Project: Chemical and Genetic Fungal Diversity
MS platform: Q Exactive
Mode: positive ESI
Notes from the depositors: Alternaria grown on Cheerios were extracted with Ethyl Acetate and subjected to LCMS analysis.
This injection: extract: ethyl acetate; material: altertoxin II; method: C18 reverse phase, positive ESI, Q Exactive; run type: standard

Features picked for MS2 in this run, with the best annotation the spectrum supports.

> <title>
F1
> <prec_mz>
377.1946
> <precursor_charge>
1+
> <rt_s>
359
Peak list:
(123.044,708) "C7H7O2+"
(133.101,182) "C10H13+"
(149.059,1000) "C9H9O2+"
(161.096,340) "C11H13O+"
(163.111,200) "C11H15O+"
(193.122,276) "C12H17O2+ (loss of C9H12O4)"
(195.137,159) "C12H19O2+ (loss of C9H10O4)"
(225.127,221) "C16H17O+ (loss of C5H12O5)"
(239.143,198) "C17H19O+ (loss of C4H10O5)"
(243.137,162) "C16H19O2+ (loss of C5H10O4)"
(249.127,159) "C18H17O+ (loss of C3H12O5)"
(257.153,204) "C17H21O2+ (loss of C4H8O4)"
(267.137,446) "C18H19O2+ (loss of C3H10O4)"
(285.148,292) "C18H21O3+ (loss of C3H8O3)"
(317.174,314) "C19H25O4+ (loss of C2H4O2)"
(336.003,372)
(337.103,938)
(377.192,189) "C21H29O6+ precursor"
Assignment: C21H29O6+; most likely C21H28O6 as [M+H]+. No structure assigned. Estimated probability 0.93.

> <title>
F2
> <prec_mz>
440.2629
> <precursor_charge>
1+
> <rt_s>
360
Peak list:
(69.070,428) "C5H9+"
(101.059,545) "C5H9O2+"
(129.054,492) "C6H9O3+"
(145.101,238) "C11H13+"
(149.059,497) "C9H9O2+"
(197.012,452)
(219.137,578) "C14H19O2+"
(227.106,259) "C15H15O2+"
(267.054,280)
(287.161,700)
(295.168,421) "C20H23O2+ (loss of C3H15NO5)"
(305.153,196)
(323.163,1000) "C21H23O3+ (loss of C2H15NO4)"
(341.174,744) "C21H25O4+ (loss of C2H13NO3)"
(359.185,627) "C21H27O5+ (loss of C2H11NO2)"
(371.078,231)
(391.210,330) "C22H31O6+ (loss of CH7NO)"
(399.074,998)
Assignment: C23H38NO7+; most likely C23H34O7 as [M+NH4]+. No structure assigned. Estimated probability 0.96.

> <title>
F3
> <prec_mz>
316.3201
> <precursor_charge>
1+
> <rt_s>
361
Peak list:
(57.070,87) "C4H9+"
(70.065,41)
(71.085,70) "C5H11+"
(85.101,49) "C6H13+"
(88.075,134)
(102.091,10)
(105.033,6)
(106.086,321)
(107.089,6)
(149.059,31)
(150.063,31)
(298.309,10)
(316.320,1000) "C19H42NO2+ precursor"
Assignment: Ion formula C19H42NO2+; adduct and structure open. Estimated probability 1.00.

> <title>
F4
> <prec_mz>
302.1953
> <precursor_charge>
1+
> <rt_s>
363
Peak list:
(57.070,1000) "C4H9+"
(88.075,235)
(106.086,133)
(111.080,79) "C7H11O+ (loss of C8H17NO4)"
(141.091,75) "C8H13O2+ (loss of C7H15NO3)"
(167.106,249) "C10H15O2+ (loss of C5H13NO3)"
(169.086,197) "C9H13O3+ (loss of C6H15NO2)"
(179.143,107) "C12H19O+ (loss of C3H9NO4)"
(197.153,135) "C12H21O2+ (loss of C3H7NO3)"
(207.137,101) "C13H19O2+ (loss of C2H9NO3)"
(211.132,235) "C12H19O3+ (loss of C3H9NO2)"
(225.148,286) "C13H21O3+ (loss of C2H7NO2)"
(241.216,93)
(253.143,445) "C14H21O4+ (loss of CH7NO)"
(256.102,156)
(261.075,222)
(267.158,228) "C15H23O4+ (loss of H2O + NH3)"
(279.118,190)
Assignment: Ion formula C15H28NO5+; adduct and structure open. Estimated probability 1.00.

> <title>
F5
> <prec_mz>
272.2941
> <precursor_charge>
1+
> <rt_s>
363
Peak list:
(57.070,138) "C4H9+"
(62.060,208) "C2H8NO+"
(69.070,5)
(71.085,105) "C5H11+"
(81.070,9) "C6H9+ (loss of C11H29NO)"
(85.101,72) "C6H13+ (loss of C11H25NO)"
(90.055,7)
(95.085,6)
(212.972,7)
(226.951,9)
(227.070,11)
(230.057,6)
(241.048,7)
(245.080,8)
(253.998,18)
(255.064,13)
(258.052,15)
(272.294,1000) "C17H38NO+ precursor"
Assignment: C17H38NO+; most likely C17H37NO as [M+H]+. No structure assigned. Estimated probability 0.97.
Possible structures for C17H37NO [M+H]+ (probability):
CCCCCCCCCCCCCC(C)NCCO (in silico): 0.12
2-pentadecoxyethanamine, CCCCCCCCCCCCCCCOCCN: 0.10
not listed: 0.78
